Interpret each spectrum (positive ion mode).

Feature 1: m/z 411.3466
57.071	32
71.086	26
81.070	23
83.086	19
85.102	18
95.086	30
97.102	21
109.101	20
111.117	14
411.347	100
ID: C25H47O4+; most likely C25H48O5 as [M+H-H2O]+. No structure assigned. tR 0.7 min.
Annotated peaks: 57.071 = C4H9+; 71.086 = C5H11+; 81.070 = C6H9+; 83.086 = C6H11+; 85.102 = C6H13+; 95.086 = C7H11+; 97.102 = C7H13+; 109.101 = C8H13+; 111.117 = C8H15+; 411.347 = C25H47O4+ precursor

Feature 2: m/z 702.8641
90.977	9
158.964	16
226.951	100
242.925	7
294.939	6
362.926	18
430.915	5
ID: Unknown. tR 1.8 min.

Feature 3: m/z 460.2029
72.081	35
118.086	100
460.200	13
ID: No confident match or formula. tR 1.9 min.

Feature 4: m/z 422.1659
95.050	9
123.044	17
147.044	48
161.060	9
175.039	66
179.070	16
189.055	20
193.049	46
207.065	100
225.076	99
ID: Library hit: gardenoside; C17H24O11; [M+NH4]+; COC(=O)C1=COC(OC2OC(CO)C(O)C(O)C2O)C2C1C=CC2(O)CO. Could also be Feretoside (COC(=O)C1=COC(OC2OC(CO)C(O)C(O)C2O)C2C(CO)=CC(O)C12). Compound class: Lipids and lipid-like molecules > Prenol lipids. tR 2.0 min.
Annotated peaks: 95.050 = C6H7O+; 123.044 = C7H7O2+; 147.044 = C9H7O2+; 161.060 = C10H9O2+; 175.039 = C10H7O3+; 179.070 = C10H11O3+; 189.055 = C11H9O3+; 193.049 = C10H9O4+; 207.065 = C11H11O4+; 225.076 = C11H13O5+ loss of C6H15NO6

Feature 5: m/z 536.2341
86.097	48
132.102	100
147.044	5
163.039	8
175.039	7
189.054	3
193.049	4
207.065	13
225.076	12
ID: Ion formula probably C23H38NO13+. tR 2.0 min.
Annotated peaks: 86.097 = C5H12N+; 132.102 = C6H14NO2+; 147.044 = C9H7O2+; 163.039 = C9H7O3+; 175.039 = C10H7O3+; 193.049 = C10H9O4+; 207.065 = C11H11O4+; 225.076 = C11H13O5+

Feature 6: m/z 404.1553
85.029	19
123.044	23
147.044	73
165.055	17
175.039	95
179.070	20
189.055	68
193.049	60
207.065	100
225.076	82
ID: C17H26NO10+; most likely C17H22O10 as [M+NH4]+. No structure assigned. Class: Prenol lipids. tR 2.0 min.
Annotated peaks: 85.029 = C4H5O2+; 123.044 = C7H7O2+; 147.044 = C9H7O2+; 165.055 = C9H9O3+; 175.039 = C10H7O3+; 179.070 = C10H11O3+; 189.055 = C11H9O3+; 193.049 = C10H9O4+; 207.065 = C11H11O4+ loss of C6H15NO6; 225.076 = C11H13O5+ loss of C6H13NO5
Chance of each structure for C17H22O10 [M+NH4]+: COC(=O)C1=COC(OC2OC(CO)C(O)C(O)C2O)C2C(C=O)=CCC12, p=0.21; COC(=O)C1=COC(OC2OC(CO)C(O)C(O)C2O)C2C1C=CC21CO1 (in silico), p=0.13; none of these, p=0.66

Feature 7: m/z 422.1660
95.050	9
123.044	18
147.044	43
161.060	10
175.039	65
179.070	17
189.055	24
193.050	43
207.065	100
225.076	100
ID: C17H24O11, seen as [M+NH4]+. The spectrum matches gardenoside, COC(=O)C1=COC(OC2OC(CO)C(O)C(O)C2O)C2C1C=CC2(O)CO (MSI level 2). Ambiguous: Feretoside (COC(=O)C1=COC(OC2OC(CO)C(O)C(O)C2O)C2C(CO)=CC(O)C12) fits too. Class: Lipids and lipid-like molecules / Prenol lipids. tR 2.0 min.
Annotated peaks: 95.050 = C6H7O+; 123.044 = C7H7O2+; 147.044 = C9H7O2+; 161.060 = C10H9O2+; 175.039 = C10H7O3+; 179.070 = C10H11O3+; 189.055 = C11H9O3+; 193.050 = C10H9O4+; 207.065 = C11H11O4+; 225.076 = C11H13O5+ loss of C6H15NO6

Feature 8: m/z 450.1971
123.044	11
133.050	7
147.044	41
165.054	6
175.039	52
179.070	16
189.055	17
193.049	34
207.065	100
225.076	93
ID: C19H32NO11+; most likely C19H28O11 as [M+NH4]+. No structure assigned. Class: Prenol lipids. tR 2.0 min.
Annotated peaks: 123.044 = C7H7O2+; 133.050 = C5H9O4+; 147.044 = C9H7O2+; 165.054 = C9H9O3+; 175.039 = C10H7O3+; 179.070 = C10H11O3+; 189.055 = C11H9O3+; 193.049 = C10H9O4+; 207.065 = C11H11O4+; 225.076 = C11H13O5+
Chance of each structure for C19H28O11 [M+NH4]+: CCOC1C=C(CO)C2C(OC3OC(CO)C(O)C(O)C3O)OC=C(C(=O)OC)C12, p=0.50; CCOC1C=C(C)C2C(OC3OC(CO)C(O)C(O)C3O)OC=C(C(=O)OC)C12O, p=0.14; CC=C1C(OC2OC(CO)C(O)C(O)C2O)OC=C(C(=O)OC)C1CC(=O)OCC, p=0.06; none of these, p=0.30

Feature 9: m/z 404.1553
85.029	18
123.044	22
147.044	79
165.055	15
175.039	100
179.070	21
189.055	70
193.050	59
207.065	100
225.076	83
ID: C17H26NO10+; most likely C17H22O10 as [M+NH4]+. No structure assigned. Class: Prenol lipids. tR 2.0 min.
Annotated peaks: 85.029 = C4H5O2+; 123.044 = C7H7O2+; 147.044 = C9H7O2+; 165.055 = C9H9O3+; 175.039 = C10H7O3+; 179.070 = C10H11O3+; 189.055 = C11H9O3+; 193.050 = C10H9O4+; 207.065 = C11H11O4+ loss of C6H15NO6; 225.076 = C11H13O5+ loss of C6H13NO5
Chance of each structure for C17H22O10 [M+NH4]+: COC(=O)C1=COC(OC2OC(CO)C(O)C(O)C2O)C2C(C=O)=CCC12, p=0.21; COC(=O)C1=COC(OC2OC(CO)C(O)C(O)C2O)C2C1C=CC21CO1 (in silico), p=0.13; none of these, p=0.66

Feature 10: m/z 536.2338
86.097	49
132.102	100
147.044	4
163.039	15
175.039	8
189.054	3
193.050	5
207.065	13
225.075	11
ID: Ion formula probably C23H38NO13+. tR 2.0 min.
Annotated peaks: 86.097 = C5H12N+; 132.102 = C6H14NO2+; 147.044 = C9H7O2+; 163.039 = C9H7O3+; 175.039 = C10H7O3+; 193.050 = C10H9O4+; 207.065 = C11H11O4+; 225.075 = C11H13O5+

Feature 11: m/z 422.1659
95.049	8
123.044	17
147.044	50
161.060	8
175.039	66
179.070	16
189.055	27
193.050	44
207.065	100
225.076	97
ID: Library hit: gardenoside; C17H24O11; [M+NH4]+; OC1C(CO)OC(OC2OC=C(C(=O)OC)C3C=CC(O)(CO)C23)C(O)C1O. Alternative with the same formula: Feretoside (COC(=O)C1=COC(OC2OC(CO)C(O)C(O)C2O)C2C(CO)=CC(O)C12). tR 2.0 min.
Annotated peaks: 95.049 = C6H7O+; 123.044 = C7H7O2+; 147.044 = C9H7O2+; 161.060 = C10H9O2+; 175.039 = C10H7O3+; 179.070 = C10H11O3+; 189.055 = C11H9O3+; 193.050 = C10H9O4+; 207.065 = C11H11O4+; 225.076 = C11H13O5+ loss of C6H15NO6

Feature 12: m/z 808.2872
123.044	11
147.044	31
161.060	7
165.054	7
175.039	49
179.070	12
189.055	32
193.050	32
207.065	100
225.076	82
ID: C34H50NO21+; most likely C34H46O21 as [M+NH4]+. No structure assigned. Class: Prenol lipids. tR 2.0 min.
Annotated peaks: 123.044 = C7H7O2+; 147.044 = C9H7O2+; 161.060 = C10H9O2+; 165.054 = C9H9O3+; 175.039 = C10H7O3+; 179.070 = C10H11O3+; 189.055 = C11H9O3+; 193.050 = C10H9O4+; 207.065 = C11H11O4+; 225.076 = C11H13O5+
Chance of each structure for C34H46O21 [M+NH4]+: COC(=O)C1=COC(OC2OC(COC3C=C(CO)C4C(OC5OC(CO)C(O)C(O)C5O)OC=C(C(=O)OC)C34)C(O)C(O)C2O)C2C1C=CC2(O)CO, p=0.14; none of these, p=0.86

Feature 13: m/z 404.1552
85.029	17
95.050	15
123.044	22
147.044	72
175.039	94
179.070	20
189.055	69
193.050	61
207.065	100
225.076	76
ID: C17H26NO10+; most likely C17H22O10 as [M+NH4]+. No structure assigned. tR 2.0 min.
Annotated peaks: 85.029 = C4H5O2+; 95.050 = C6H7O+; 123.044 = C7H7O2+; 147.044 = C9H7O2+; 175.039 = C10H7O3+; 179.070 = C10H11O3+; 189.055 = C11H9O3+; 193.050 = C10H9O4+; 207.065 = C11H11O4+ loss of C6H15NO6; 225.076 = C11H13O5+ loss of C6H13NO5
Chance of each structure for C17H22O10 [M+NH4]+: COC(=O)C1=COC(OC2OC(CO)C(O)C(O)C2O)C2C(C=O)=CCC12, p=0.21; COC(=O)C1=COC(OC2OC(CO)C(O)C(O)C2O)C2C1C=CC21CO1 (in silico), p=0.13; none of these, p=0.66

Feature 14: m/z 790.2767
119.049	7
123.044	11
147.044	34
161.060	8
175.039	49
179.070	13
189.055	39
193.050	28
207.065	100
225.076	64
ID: C34H48NO20+; most likely C34H44O20 as [M+NH4]+. No structure assigned. tR 2.0 min.
Annotated peaks: 119.049 = C8H7O+; 123.044 = C7H7O2+; 147.044 = C9H7O2+; 161.060 = C10H9O2+; 175.039 = C10H7O3+; 179.070 = C10H11O3+; 189.055 = C11H9O3+; 193.050 = C10H9O4+; 207.065 = C11H11O4+; 225.076 = C11H13O5+

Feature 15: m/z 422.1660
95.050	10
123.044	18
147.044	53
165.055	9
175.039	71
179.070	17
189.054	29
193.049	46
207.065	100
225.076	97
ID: Neutral formula C17H24O11 ([M+NH4]+); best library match gardenoside, SMILES COC(=O)C1=COC(OC2OC(CO)C(O)C(O)C2O)C2C1C=CC2(O)CO. Ambiguous: Feretoside (COC(=O)C1=COC(OC2OC(CO)C(O)C(O)C2O)C2C(CO)=CC(O)C12) fits too. Class: Lipids and lipid-like molecules / Prenol lipids. tR 2.0 min.
Annotated peaks: 95.050 = C6H7O+; 123.044 = C7H7O2+; 147.044 = C9H7O2+; 165.055 = C9H9O3+; 175.039 = C10H7O3+; 179.070 = C10H11O3+; 189.054 = C11H9O3+; 193.049 = C10H9O4+; 207.065 = C11H11O4+; 225.076 = C11H13O5+ loss of C6H15NO6

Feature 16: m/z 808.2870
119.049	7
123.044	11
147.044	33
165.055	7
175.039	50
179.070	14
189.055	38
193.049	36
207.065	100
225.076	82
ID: C34H50NO21+; most likely C34H46O21 as [M+NH4]+. No structure assigned. Class: Prenol lipids. tR 2.0 min.
Annotated peaks: 119.049 = C8H7O+; 123.044 = C7H7O2+; 147.044 = C9H7O2+; 165.055 = C9H9O3+; 175.039 = C10H7O3+; 179.070 = C10H11O3+; 189.055 = C11H9O3+; 193.049 = C10H9O4+; 207.065 = C11H11O4+; 225.076 = C11H13O5+
Chance of each structure for C34H46O21 [M+NH4]+: COC(=O)C1=COC(OC2OC(COC3C=C(CO)C4C(OC5OC(CO)C(O)C(O)C5O)OC=C(C(=O)OC)C34)C(O)C(O)C2O)C2C1C=CC2(O)CO, p=0.14; none of these, p=0.86

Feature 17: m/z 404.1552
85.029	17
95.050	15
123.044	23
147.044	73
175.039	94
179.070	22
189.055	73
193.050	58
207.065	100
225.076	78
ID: C17H26NO10+; most likely C17H22O10 as [M+NH4]+. No structure assigned. Class: Prenol lipids. tR 2.0 min.
Annotated peaks: 85.029 = C4H5O2+; 95.050 = C6H7O+; 123.044 = C7H7O2+; 147.044 = C9H7O2+; 175.039 = C10H7O3+; 179.070 = C10H11O3+; 189.055 = C11H9O3+; 193.050 = C10H9O4+; 207.065 = C11H11O4+ loss of C6H15NO6; 225.076 = C11H13O5+ loss of C6H13NO5
Chance of each structure for C17H22O10 [M+NH4]+: COC(=O)C1=COC(OC2OC(CO)C(O)C(O)C2O)C2C(C=O)=CCC12, p=0.21; COC(=O)C1=COC(OC2OC(CO)C(O)C(O)C2O)C2C1C=CC21CO1 (in silico), p=0.13; none of these, p=0.66

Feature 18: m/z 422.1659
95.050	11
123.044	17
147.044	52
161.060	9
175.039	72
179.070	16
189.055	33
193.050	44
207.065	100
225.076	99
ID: Putatively gardenoside (C17H24O11, [M+NH4]+): C1(O)C(CO)OC(OC2OC=C(C(=O)OC)C3C=CC(O)(CO)C23)C(O)C1O The spectrum does not separate it from Feretoside (COC(=O)C1=COC(OC2OC(CO)C(O)C(O)C2O)C2C(CO)=CC(O)C12). tR 2.0 min.
Annotated peaks: 95.050 = C6H7O+; 123.044 = C7H7O2+; 147.044 = C9H7O2+; 161.060 = C10H9O2+; 175.039 = C10H7O3+; 179.070 = C10H11O3+; 189.055 = C11H9O3+; 193.050 = C10H9O4+; 207.065 = C11H11O4+; 225.076 = C11H13O5+ loss of C6H15NO6

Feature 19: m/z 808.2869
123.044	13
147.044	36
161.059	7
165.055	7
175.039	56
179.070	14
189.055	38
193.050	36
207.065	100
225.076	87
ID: C34H50NO21+; most likely C34H46O21 as [M+NH4]+. No structure assigned. Class: Prenol lipids. tR 2.0 min.
Annotated peaks: 123.044 = C7H7O2+; 147.044 = C9H7O2+; 161.059 = C10H9O2+; 165.055 = C9H9O3+; 175.039 = C10H7O3+; 179.070 = C10H11O3+; 189.055 = C11H9O3+; 193.050 = C10H9O4+; 207.065 = C11H11O4+; 225.076 = C11H13O5+
Chance of each structure for C34H46O21 [M+NH4]+: COC(=O)C1=COC(OC2OC(COC3C=C(CO)C4C(OC5OC(CO)C(O)C(O)C5O)OC=C(C(=O)OC)C34)C(O)C(O)C2O)C2C1C=CC2(O)CO, p=0.14; none of these, p=0.86

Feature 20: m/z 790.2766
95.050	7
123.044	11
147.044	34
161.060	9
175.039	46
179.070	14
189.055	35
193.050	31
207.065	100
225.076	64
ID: C34H48NO20+; most likely C34H44O20 as [M+NH4]+. No structure assigned. tR 2.0 min.
Annotated peaks: 95.050 = C6H7O+; 123.044 = C7H7O2+; 147.044 = C9H7O2+; 161.060 = C10H9O2+; 175.039 = C10H7O3+; 179.070 = C10H11O3+; 189.055 = C11H9O3+; 193.050 = C10H9O4+; 207.065 = C11H11O4+; 225.076 = C11H13O5+

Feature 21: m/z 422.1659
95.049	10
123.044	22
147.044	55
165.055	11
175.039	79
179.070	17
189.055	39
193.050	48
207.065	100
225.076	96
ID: gardenoside, C17H24O11, [M+NH4]+, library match (level 2). SMILES COC(=O)C1=COC(OC2OC(CO)C(O)C(O)C2O)C2C1C=CC2(O)CO The isomer Feretoside (COC(=O)C1=COC(OC2OC(CO)C(O)C(O)C2O)C2C(CO)=CC(O)C12) fits about as well. Class: Prenol lipids. tR 2.0 min.
Annotated peaks: 95.049 = C6H7O+; 123.044 = C7H7O2+; 147.044 = C9H7O2+; 165.055 = C9H9O3+; 175.039 = C10H7O3+; 179.070 = C10H11O3+; 189.055 = C11H9O3+; 193.050 = C10H9O4+; 207.065 = C11H11O4+; 225.076 = C11H13O5+ loss of C6H15NO6

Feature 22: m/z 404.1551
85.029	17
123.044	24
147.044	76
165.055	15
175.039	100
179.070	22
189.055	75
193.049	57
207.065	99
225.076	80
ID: C17H26NO10+; most likely C17H22O10 as [M+NH4]+. No structure assigned. Class: Prenol lipids. tR 2.1 min.
Annotated peaks: 85.029 = C4H5O2+; 123.044 = C7H7O2+; 147.044 = C9H7O2+; 165.055 = C9H9O3+; 175.039 = C10H7O3+; 179.070 = C10H11O3+; 189.055 = C11H9O3+; 193.049 = C10H9O4+; 207.065 = C11H11O4+ loss of C6H15NO6; 225.076 = C11H13O5+ loss of C6H13NO5
Chance of each structure for C17H22O10 [M+NH4]+: COC(=O)C1=COC(OC2OC(CO)C(O)C(O)C2O)C2C(C=O)=CCC12, p=0.21; COC(=O)C1=COC(OC2OC(CO)C(O)C(O)C2O)C2C1C=CC21CO1 (in silico), p=0.13; none of these, p=0.66

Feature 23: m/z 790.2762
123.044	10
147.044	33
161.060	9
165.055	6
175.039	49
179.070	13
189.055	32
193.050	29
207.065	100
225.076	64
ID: C34H48NO20+; most likely C34H44O20 as [M+NH4]+. No structure assigned. tR 2.1 min.
Annotated peaks: 123.044 = C7H7O2+; 147.044 = C9H7O2+; 161.060 = C10H9O2+; 165.055 = C9H9O3+; 175.039 = C10H7O3+; 179.070 = C10H11O3+; 189.055 = C11H9O3+; 193.050 = C10H9O4+; 207.065 = C11H11O4+; 225.076 = C11H13O5+

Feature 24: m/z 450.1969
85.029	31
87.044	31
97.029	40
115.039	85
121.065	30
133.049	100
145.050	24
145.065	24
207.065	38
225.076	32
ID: The ion is C19H32NO11+. tR 2.1 min.
Annotated peaks: 85.029 = C4H5O2+; 87.044 = C4H7O2+; 97.029 = C5H5O2+; 115.039 = C5H7O3+; 121.065 = C8H9O+; 133.049 = C5H9O4+; 145.050 = C6H9O4+; 145.065 = C10H9O+; 207.065 = C11H11O4+; 225.076 = C11H13O5+

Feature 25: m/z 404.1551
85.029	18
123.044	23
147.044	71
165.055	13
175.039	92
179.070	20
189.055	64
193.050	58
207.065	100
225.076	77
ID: C17H26NO10+; most likely C17H22O10 as [M+NH4]+. No structure assigned. Class: Prenol lipids. tR 2.1 min.
Annotated peaks: 85.029 = C4H5O2+; 123.044 = C7H7O2+; 147.044 = C9H7O2+; 165.055 = C9H9O3+; 175.039 = C10H7O3+; 179.070 = C10H11O3+; 189.055 = C11H9O3+; 193.050 = C10H9O4+; 207.065 = C11H11O4+ loss of C6H15NO6; 225.076 = C11H13O5+ loss of C6H13NO5
Chance of each structure for C17H22O10 [M+NH4]+: COC(=O)C1=COC(OC2OC(CO)C(O)C(O)C2O)C2C(C=O)=CCC12, p=0.21; COC(=O)C1=COC(OC2OC(CO)C(O)C(O)C2O)C2C1C=CC21CO1 (in silico), p=0.13; none of these, p=0.66

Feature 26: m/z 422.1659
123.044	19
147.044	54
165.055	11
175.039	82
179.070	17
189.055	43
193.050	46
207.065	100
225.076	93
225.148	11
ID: Level 2: gardenoside | C17H24O11 | [M+NH4]+ | COC(=O)C1=COC(OC2OC(CO)C(O)C(O)C2O)C2C1C=CC2(O)CO Ambiguous: Feretoside (COC(=O)C1=COC(OC2OC(CO)C(O)C(O)C2O)C2C(CO)=CC(O)C12) fits too. Class: Lipids and lipid-like molecules / Prenol lipids. tR 2.1 min.
Annotated peaks: 123.044 = C7H7O2+; 147.044 = C9H7O2+; 165.055 = C9H9O3+; 175.039 = C10H7O3+; 179.070 = C10H11O3+; 189.055 = C11H9O3+; 193.050 = C10H9O4+; 207.065 = C11H11O4+; 225.076 = C11H13O5+ loss of C6H15NO6

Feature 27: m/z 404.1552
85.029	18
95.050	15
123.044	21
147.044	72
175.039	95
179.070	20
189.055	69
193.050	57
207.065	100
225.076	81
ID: C17H26NO10+; most likely C17H22O10 as [M+NH4]+. No structure assigned. tR 2.1 min.
Annotated peaks: 85.029 = C4H5O2+; 95.050 = C6H7O+; 123.044 = C7H7O2+; 147.044 = C9H7O2+; 175.039 = C10H7O3+; 179.070 = C10H11O3+; 189.055 = C11H9O3+; 193.050 = C10H9O4+; 207.065 = C11H11O4+ loss of C6H15NO6; 225.076 = C11H13O5+ loss of C6H13NO5
Chance of each structure for C17H22O10 [M+NH4]+: COC(=O)C1=COC(OC2OC(CO)C(O)C(O)C2O)C2C(C=O)=CCC12, p=0.21; COC(=O)C1=COC(OC2OC(CO)C(O)C(O)C2O)C2C1C=CC21CO1 (in silico), p=0.13; none of these, p=0.66

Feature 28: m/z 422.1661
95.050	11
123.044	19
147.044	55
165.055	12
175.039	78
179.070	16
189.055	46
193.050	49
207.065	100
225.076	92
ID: gardenoside, C17H24O11, [M+NH4]+, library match (level 2). SMILES COC(=O)C1=COC(OC2OC(CO)C(O)C(O)C2O)C2C1C=CC2(O)CO Alternative with the same formula: Feretoside (COC(=O)C1=COC(OC2OC(CO)C(O)C(O)C2O)C2C(CO)=CC(O)C12). (Prenol lipids). tR 2.1 min.
Annotated peaks: 95.050 = C6H7O+; 123.044 = C7H7O2+; 147.044 = C9H7O2+; 165.055 = C9H9O3+; 175.039 = C10H7O3+; 179.070 = C10H11O3+; 189.055 = C11H9O3+; 193.050 = C10H9O4+; 207.065 = C11H11O4+; 225.076 = C11H13O5+ loss of C6H15NO6

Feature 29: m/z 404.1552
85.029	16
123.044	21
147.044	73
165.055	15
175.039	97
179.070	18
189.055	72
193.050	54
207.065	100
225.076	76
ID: C17H26NO10+; most likely C17H22O10 as [M+NH4]+. No structure assigned. tR 2.1 min.
Annotated peaks: 85.029 = C4H5O2+; 123.044 = C7H7O2+; 147.044 = C9H7O2+; 165.055 = C9H9O3+; 175.039 = C10H7O3+; 179.070 = C10H11O3+; 189.055 = C11H9O3+; 193.050 = C10H9O4+; 207.065 = C11H11O4+ loss of C6H15NO6; 225.076 = C11H13O5+ loss of C6H13NO5
Chance of each structure for C17H22O10 [M+NH4]+: COC(=O)C1=COC(OC2OC(CO)C(O)C(O)C2O)C2C(C=O)=CCC12, p=0.21; COC(=O)C1=COC(OC2OC(CO)C(O)C(O)C2O)C2C1C=CC21CO1 (in silico), p=0.13; none of these, p=0.66

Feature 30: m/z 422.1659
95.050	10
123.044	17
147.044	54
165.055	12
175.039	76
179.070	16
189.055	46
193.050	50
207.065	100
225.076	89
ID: Level 2: gardenoside | C17H24O11 | [M+NH4]+ | COC(=O)C1=COC(OC2OC(CO)C(O)C(O)C2O)C2C1C=CC2(O)CO Alternative with the same formula: Feretoside (COC(=O)C1=COC(OC2OC(CO)C(O)C(O)C2O)C2C(CO)=CC(O)C12). (Lipids and lipid-like molecules / Prenol lipids). tR 2.1 min.
Annotated peaks: 95.050 = C6H7O+; 123.044 = C7H7O2+; 147.044 = C9H7O2+; 165.055 = C9H9O3+; 175.039 = C10H7O3+; 179.070 = C10H11O3+; 189.055 = C11H9O3+; 193.050 = C10H9O4+; 207.065 = C11H11O4+; 225.076 = C11H13O5+ loss of C6H15NO6

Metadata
Species: Gardenia jasminoides
Instrument: Orbitrap Fusion
Run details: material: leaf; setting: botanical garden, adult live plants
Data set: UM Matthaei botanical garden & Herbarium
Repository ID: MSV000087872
